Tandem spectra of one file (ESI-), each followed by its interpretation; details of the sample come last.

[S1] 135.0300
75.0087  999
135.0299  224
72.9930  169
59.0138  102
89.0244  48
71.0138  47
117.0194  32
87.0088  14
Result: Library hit: Threonic acid; C4H8O5; [M-H]-; O=C(O)C(O)C(O)CO. Compound class: Organooxygen compounds. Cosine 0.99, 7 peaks. Energy setting: 27.5.
Peak assignments: 59.0138: C2H3O2- acetate or sugar cross-ring ion; 71.0138: C3H3O2- (CH2O2 + H2O lost); 72.9930: C2HO3- (C2H6O2 lost); 75.0087: C2H3O3- (C2H4O2 lost); 87.0088: C3H3O3- (CH4O2 lost); 89.0244: C3H5O3- (CH2O2 lost); 117.0194: C4H5O4- (H2O lost); 135.0299: precursor

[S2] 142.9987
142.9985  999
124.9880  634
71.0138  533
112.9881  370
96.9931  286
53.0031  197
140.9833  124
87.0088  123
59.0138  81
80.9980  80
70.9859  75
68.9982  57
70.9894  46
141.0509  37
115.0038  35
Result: The ion is C5H3O5-. Energy setting: 27.5.
Peak assignments: 53.0031: C3HO- (C2H2O4 lost); 59.0138: C2H3O2- (C3O3 lost); 68.9982: C3HO2- (C2H2O3 lost); 71.0138: C3H3O2- (C2O3 lost); 80.9980: C4HO2- (CH2O3 lost); 87.0088: C3H3O3- (C2O2 lost); 96.9931: C4HO3- (CH2O2 lost); 112.9881: C4HO4- (CH2O lost); 115.0038: C4H3O4- (CO lost); 142.9985: precursor

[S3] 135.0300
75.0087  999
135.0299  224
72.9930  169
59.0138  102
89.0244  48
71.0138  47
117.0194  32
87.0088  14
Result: C4H8O5, seen as [M-H]-. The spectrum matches Threonic acid, C(=O)(O)C(O)C(O)CO (MSI level 2). (Organic oxygen compounds > Organooxygen compounds). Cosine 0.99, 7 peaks. Energy setting: 27.5.
Peak assignments: 59.0138: C2H3O2- acetate or sugar cross-ring ion; 71.0138: C3H3O2- (CH2O2 + H2O lost); 72.9930: C2HO3- (C2H6O2 lost); 75.0087: C2H3O3- (C2H4O2 lost); 87.0088: C3H3O3- (CH4O2 lost); 89.0244: C3H5O3- (CH2O2 lost); 117.0194: C4H5O4- (H2O lost); 135.0299: precursor

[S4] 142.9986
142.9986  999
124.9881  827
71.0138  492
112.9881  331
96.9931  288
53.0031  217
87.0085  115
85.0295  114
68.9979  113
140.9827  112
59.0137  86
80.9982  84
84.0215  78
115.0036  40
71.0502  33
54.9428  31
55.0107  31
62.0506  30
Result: The ion is C5H3O5-. Energy setting: 27.5.
Peak assignments: 53.0031: C3HO- (C2H2O4 lost); 59.0137: C2H3O2- (C3O3 lost); 68.9979: C3HO2- (C2H2O3 lost); 71.0138: C3H3O2- (C2O3 lost); 80.9982: C4HO2- (CH2O3 lost); 87.0085: C3H3O3- (C2O2 lost); 96.9931: C4HO3- (CH2O2 lost); 112.9881: C4HO4- (CH2O lost); 115.0036: C4H3O4- (CO lost); 142.9986: precursor

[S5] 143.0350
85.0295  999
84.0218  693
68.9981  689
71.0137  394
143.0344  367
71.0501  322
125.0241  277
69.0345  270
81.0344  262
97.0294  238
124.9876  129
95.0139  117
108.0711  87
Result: The ion is C6H7O4-. Likely class: Organooxygen compounds. Energy setting: 27.5.
Peak assignments: 68.9981: C3HO2- (C3H6O2 lost); 69.0345: C4H5O- (C2H2O3 lost); 71.0137: C3H3O2- (C3H4O2 lost); 71.0501: C4H7O- (C2O3 lost); 81.0344: C5H5O- (CH2O3 lost); 85.0295: C4H5O2- (C2H2O2 lost); 95.0139: C5H3O2- (CH4O2 lost); 97.0294: C5H5O2- (CH2O2 lost); 125.0241: C6H5O3- (H2O lost); 143.0344: precursor

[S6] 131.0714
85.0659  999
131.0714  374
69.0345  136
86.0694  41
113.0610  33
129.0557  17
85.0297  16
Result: The ion is C6H11O3-. Likely class: Fatty Acyls. Energy setting: 27.5.
Peak assignments: 69.0345: C4H5O- (C2H6O2 lost); 85.0659: C5H9O- (CH2O2 lost); 131.0714: precursor

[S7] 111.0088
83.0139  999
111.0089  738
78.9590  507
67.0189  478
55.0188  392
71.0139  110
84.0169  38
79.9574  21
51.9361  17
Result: Likely formula C5H4O3 ([M-H]-, ion C5H3O3-). Energy setting: 27.5.
Candidates for C5H4O3 [M-H]-, with the chance of each: 3-hydroxy-2H-pyran-2-one, O=c1occcc1O (0.30); 5-hydroxyfuran-2-carbaldehyde, O=Cc1ccc(O)o1 (0.11); 3-hydroxyfuran-2-carbaldehyde, O=Cc1occc1O (0.06); 5-hydroxypyran-2-one, O=c1ccc(O)co1 (0.05); 5-hydroxycyclopent-3-ene-1,2-dione, O=C1C=CC(O)C1=O (in silico) (0.03); something else (0.45)
Peak assignments: 55.0188: C3H3O- (C2O2 lost); 67.0189: C4H3O- (CO2 lost); 83.0139: C4H3O2- (CO lost); 111.0089: precursor

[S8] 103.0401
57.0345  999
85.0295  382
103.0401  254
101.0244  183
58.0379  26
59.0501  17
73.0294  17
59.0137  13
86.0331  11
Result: The ion is C4H7O3-. Energy setting: 27.5.
Peak assignments: 57.0345: C3H5O- (CH2O2 lost); 85.0295: C4H5O2- (H2O lost); 103.0401: precursor

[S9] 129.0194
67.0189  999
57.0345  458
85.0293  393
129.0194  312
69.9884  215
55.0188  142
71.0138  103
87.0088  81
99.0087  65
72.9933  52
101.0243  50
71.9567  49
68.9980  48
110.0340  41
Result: The ion is C5H5O4-. Energy setting: 27.5.
Peak assignments: 55.0188: C3H3O- (C2H2O3 lost); 57.0345: C3H5O- (C2O3 lost); 67.0189: C4H3O- (CH2O3 lost); 68.9980: C3HO2- (C2H4O2 lost); 71.0138: C3H3O2- (C2H2O2 lost); 72.9933: C2HO3- (C3H4O lost); 85.0293: C4H5O2- (CO2 lost); 87.0088: C3H3O3- (C2H2O lost); 99.0087: C4H3O3- (CH2O lost); 101.0243: C4H5O3- (CO lost); 129.0194: precursor

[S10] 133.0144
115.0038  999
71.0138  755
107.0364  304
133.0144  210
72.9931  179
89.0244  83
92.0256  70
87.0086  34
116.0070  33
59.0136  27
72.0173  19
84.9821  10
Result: The ion is C4H5O5-. Energy setting: 27.5.
Peak assignments: 71.0138: C3H3O2- (CH2O3 lost); 72.9931: C2HO3- (C2H4O2 lost); 89.0244: C3H5O3- (CO2 lost); 115.0038: C4H3O4- (H2O lost); 133.0144: precursor

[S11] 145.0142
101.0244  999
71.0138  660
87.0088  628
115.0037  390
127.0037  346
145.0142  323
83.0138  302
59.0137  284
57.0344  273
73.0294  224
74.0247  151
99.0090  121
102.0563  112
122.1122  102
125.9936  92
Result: The ion is C5H5O5-. Energy setting: 27.5.
Peak assignments: 57.0344: C3H5O- (C2O4 lost); 59.0137: C2H3O2- (C3H2O3 lost); 71.0138: C3H3O2- (C2H2O3 lost); 73.0294: C3H5O2- (C2O3 lost); 83.0138: C4H3O2- (CH2O3 lost); 87.0088: C3H3O3- (C2H2O2 lost); 99.0090: C4H3O3- (CH2O2 lost); 101.0244: C4H5O3- (CO2 lost); 115.0037: C4H3O4- (CH2O lost); 127.0037: C5H3O4- (H2O lost); 145.0142: precursor

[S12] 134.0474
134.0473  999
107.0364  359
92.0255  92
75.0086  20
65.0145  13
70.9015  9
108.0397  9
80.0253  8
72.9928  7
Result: Adenine, Nc1nc[nH]c2ncnc1-2; C5H5N5, [M-H]-. No standard was run. Energy setting: 27.5.
Candidates for C5H5N5 [M-H]-, with the chance of each: Adenine, Nc1nc[nH]c2ncnc1-2 (0.94); something else (0.06)
Peak assignments: 92.0255: C4H2N3- (CH2N2 lost); 107.0364: C4H3N4- (HCN lost); 134.0473: precursor

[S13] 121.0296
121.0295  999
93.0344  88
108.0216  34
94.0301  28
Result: Likely formula C7H6O2 ([M-H]-, ion C7H5O2-). Energy setting: 27.5.
Candidates for C7H6O2 [M-H]-, with the chance of each: 2-Hydroxybenzaldehyde, O=Cc1ccccc1O (0.41); 3-Hydroxybenzaldehyde, O=Cc1cccc(O)c1 (0.06); something else (0.53)
Peak assignments: 93.0344: C6H5O- (CO lost); 108.0216: C6H4O2-•; 121.0295: precursor

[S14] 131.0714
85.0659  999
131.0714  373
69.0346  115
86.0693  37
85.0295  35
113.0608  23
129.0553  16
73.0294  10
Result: The ion is C6H11O3-. Energy setting: 27.5.
Peak assignments: 69.0346: C4H5O- (C2H6O2 lost); 85.0659: C5H9O- (CH2O2 lost); 131.0714: precursor

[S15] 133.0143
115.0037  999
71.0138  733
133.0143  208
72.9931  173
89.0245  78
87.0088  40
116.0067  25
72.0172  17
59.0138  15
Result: The ion is C4H5O5-. Likely class: Hydroxy acids and derivatives. Energy setting: 27.5.
Peak assignments: 71.0138: C3H3O2- (CH2O3 lost); 72.9931: C2HO3- (C2H4O2 lost); 87.0088: C3H3O3- (CH2O2 lost); 89.0245: C3H5O3- (CO2 lost); 115.0037: C4H3O4- (H2O lost); 133.0143: precursor

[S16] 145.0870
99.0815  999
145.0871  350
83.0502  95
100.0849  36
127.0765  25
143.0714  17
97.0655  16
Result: The ion is C7H13O3-. Energy setting: 27.5.
Peak assignments: 83.0502: C5H7O- (C2H6O2 lost); 99.0815: C6H11O- (CH2O2 lost); 145.0871: precursor

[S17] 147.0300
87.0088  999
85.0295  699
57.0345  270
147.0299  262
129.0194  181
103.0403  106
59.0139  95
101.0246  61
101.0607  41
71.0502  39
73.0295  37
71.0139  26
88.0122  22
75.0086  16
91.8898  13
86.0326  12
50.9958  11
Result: Level 2: Citramalic acid | C5H8O5 | [M-H]- | O=C(O)CC(C)(O)C(=O)O. Compound class: Lipids and lipid-like molecules / Fatty Acyls. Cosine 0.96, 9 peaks. Energy setting: 27.5.
Peak assignments: 57.0345: C3H5O- (C2H2O4 lost); 59.0139: C2H3O2- acetate or sugar cross-ring ion; 85.0295: C4H5O2- (CH2O3 lost); 87.0088: C3H3O3- (C2H4O2 lost); 101.0246: C4H5O3- (CH2O2 lost); 103.0403: C4H7O3- (CO2 lost); 129.0194: C5H5O4- (H2O lost); 147.0299: precursor

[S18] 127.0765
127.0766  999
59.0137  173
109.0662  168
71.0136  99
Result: Likely formula C7H12O2 ([M-H]-, ion C7H11O2-). Likely class: Fatty Acyls. Energy setting: 27.5.
Candidates for C7H12O2 [M-H]-, with the chance of each: delta-heptenoic acid, CC=CCCCC(=O)O (0.46); 5-methyl-5-hexenoic acid, C=C(C)CCCC(=O)O (0.16); something else (0.38)
Peak assignments: 59.0137: C2H3O2- (C5H8 lost); 71.0136: C3H3O2- (C4H8 lost); 109.0662: C7H9O- (H2O lost); 127.0766: precursor

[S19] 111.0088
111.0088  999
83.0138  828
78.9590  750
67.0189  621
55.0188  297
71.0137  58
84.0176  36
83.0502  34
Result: Likely formula C5H4O3 ([M-H]-, ion C5H3O3-). Energy setting: 27.5.
Candidates for C5H4O3 [M-H]-, with the chance of each: 3-hydroxy-2H-pyran-2-one, O=c1occcc1O (0.30); 5-hydroxyfuran-2-carbaldehyde, O=Cc1ccc(O)o1 (0.11); 3-hydroxyfuran-2-carbaldehyde, O=Cc1occc1O (0.06); 5-hydroxypyran-2-one, O=c1ccc(O)co1 (0.05); 5-hydroxycyclopent-3-ene-1,2-dione, O=C1C=CC(O)C1=O (in silico) (0.03); something else (0.45)
Peak assignments: 55.0188: C3H3O- (C2O2 lost); 67.0189: C4H3O- (CO2 lost); 83.0138: C4H3O2- (CO lost); 111.0088: precursor

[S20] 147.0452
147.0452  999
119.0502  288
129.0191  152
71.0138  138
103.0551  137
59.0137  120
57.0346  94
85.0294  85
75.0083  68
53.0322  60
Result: The ion is C9H7O2-. Energy setting: 27.5.
Peak assignments: 59.0137: C2H3O2- (C7H4 lost); 71.0138: C3H3O2- (C6H4 lost); 103.0551: C8H7- (CO2 lost); 119.0502: C8H7O- (CO lost); 147.0452: precursor

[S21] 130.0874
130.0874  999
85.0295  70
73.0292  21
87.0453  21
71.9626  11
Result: Likely formula C6H13NO2 ([M-H]-, ion C6H12NO2-). Energy setting: 27.5.
Peak assignments: 73.0292: C3H5O2- (C3H7N lost); 85.0295: C4H5O2- (C2H7N lost); 87.0453: C4H7O2- (C2H5N lost); 130.0874: precursor

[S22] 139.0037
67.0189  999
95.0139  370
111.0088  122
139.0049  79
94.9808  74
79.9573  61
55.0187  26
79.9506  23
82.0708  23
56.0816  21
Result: Likely formula C6H4O4 ([M-H]-, ion C6H3O4-). Energy setting: 27.5.
Candidates for C6H4O4 [M-H]-, with the chance of each: 2-(furan-2-yl)-2-oxoacetic acid, O=C(O)C(=O)c1ccco1 (0.14); 4-hydroxy-2-oxopyran-3-carbaldehyde, O=Cc1c(O)ccoc1=O (0.09); something else (0.77)
Peak assignments: 67.0189: C4H3O- (C2O3 lost); 95.0139: C5H3O2- (CO2 lost); 111.0088: C5H3O3- (CO lost); 139.0049: precursor

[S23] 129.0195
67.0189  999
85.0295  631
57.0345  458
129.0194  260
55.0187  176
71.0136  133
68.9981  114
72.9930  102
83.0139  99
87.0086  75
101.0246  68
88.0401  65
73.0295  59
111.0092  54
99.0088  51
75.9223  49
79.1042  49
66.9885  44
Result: The ion is C5H5O4-. Energy setting: 27.5.
Peak assignments: 55.0187: C3H3O- (C2H2O3 lost); 57.0345: C3H5O- (C2O3 lost); 67.0189: C4H3O- (CH2O3 lost); 68.9981: C3HO2- (C2H4O2 lost); 71.0136: C3H3O2- (C2H2O2 lost); 72.9930: C2HO3- (C3H4O lost); 73.0295: C3H5O2- (C2O2 lost); 83.0139: C4H3O2- (CH2O2 lost); 85.0295: C4H5O2- (CO2 lost); 87.0086: C3H3O3- (C2H2O lost); 99.0088: C4H3O3- (CH2O lost); 101.0246: C4H5O3- (CO lost); 111.0092: C5H3O3- (H2O lost); 129.0194: precursor

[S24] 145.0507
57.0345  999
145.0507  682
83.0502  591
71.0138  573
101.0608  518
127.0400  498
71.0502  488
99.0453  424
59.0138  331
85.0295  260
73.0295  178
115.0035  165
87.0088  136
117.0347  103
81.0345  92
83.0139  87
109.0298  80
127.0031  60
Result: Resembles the [M-H]- spectrum of Mevalonate (CC(O)(CCO)CC(=O)O, m/z 147.0663); the precursor differs by -H2. That gives C6H10O4 ([M-H]-). The link is tentative. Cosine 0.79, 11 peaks. Energy setting: 27.5.
Peak assignments: 57.0345: C3H5O- (C3H4O3 lost); 59.0138: C2H3O2- (C4H6O2 lost); 71.0138: C3H3O2- (C3H6O2 lost); 71.0502: C4H7O- (C2H2O3 lost); 81.0345: C5H5O- (CH2O2 + H2O lost); 83.0139: C4H3O2- (C2H6O2 lost); 83.0502: C5H7O- (CH2O3 lost); 85.0295: C4H5O2- (C2H4O2 lost); 87.0088: C3H3O3- (C3H6O lost); 99.0453: C5H7O2- (CH2O2 lost); 101.0608: C5H9O2- (CO2 lost); 127.0400: C6H7O3- (H2O lost); 145.0507: precursor

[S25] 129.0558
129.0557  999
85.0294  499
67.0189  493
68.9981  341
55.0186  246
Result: The ion is C6H9O3-. Energy setting: 27.5.
Peak assignments: 55.0186: C3H3O- (C3H6O2 lost); 67.0189: C4H3O- (C2H6O2 lost); 68.9981: C3HO2- (C3H8O lost); 85.0294: C4H5O2- (C2H4O lost); 129.0557: precursor

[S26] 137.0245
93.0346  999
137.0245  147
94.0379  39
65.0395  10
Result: Likely formula C7H6O3 ([M-H]-, ion C7H5O3-). Energy setting: 27.5.
Candidates for C7H6O3 [M-H]-, with the chance of each: Salicylic acid, O=C(O)c1ccccc1O (0.43); 4-oxocyclohexa-2,5-diene-1-carboxylic acid, O=C1C=CC(C(=O)O)C=C1 (0.12); O=C(O)C1=CC(=CO)C=C1 (0.08); 3-hydroxybenzoic acid, O=C(O)c1cccc(O)c1 (0.07); something else (0.30)
Peak assignments: 93.0346: C6H5O- (CO2 lost); 137.0245: precursor

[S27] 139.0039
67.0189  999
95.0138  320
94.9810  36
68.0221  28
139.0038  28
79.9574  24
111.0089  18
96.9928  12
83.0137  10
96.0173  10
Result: Likely formula C6H4O4 ([M-H]-, ion C6H3O4-). Energy setting: 27.5.
Candidates for C6H4O4 [M-H]-, with the chance of each: 2-(furan-2-yl)-2-oxoacetic acid, O=C(O)C(=O)c1ccco1 (0.14); 4-hydroxy-2-oxopyran-3-carbaldehyde, O=Cc1c(O)ccoc1=O (0.09); something else (0.77)
Peak assignments: 67.0189: C4H3O- (C2O3 lost); 95.0138: C5H3O2- (CO2 lost); 139.0038: precursor

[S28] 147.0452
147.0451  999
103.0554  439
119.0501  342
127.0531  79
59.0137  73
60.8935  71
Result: The ion is C9H7O2-. Energy setting: 27.5.
Peak assignments: 59.0137: C2H3O2- (C7H4 lost); 103.0554: C8H7- (CO2 lost); 119.0501: C8H7O- (CO lost); 147.0451: precursor

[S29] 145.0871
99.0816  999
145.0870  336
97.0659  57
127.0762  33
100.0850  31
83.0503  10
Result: The ion is C7H13O3-. Energy setting: 27.5.
Peak assignments: 97.0659: C6H9O- (CH4O2 lost); 99.0816: C6H11O- (CH2O2 lost); 145.0870: precursor

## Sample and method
Source given for the study: Rosa multiflora
Acquired on: Q Exactive
Study: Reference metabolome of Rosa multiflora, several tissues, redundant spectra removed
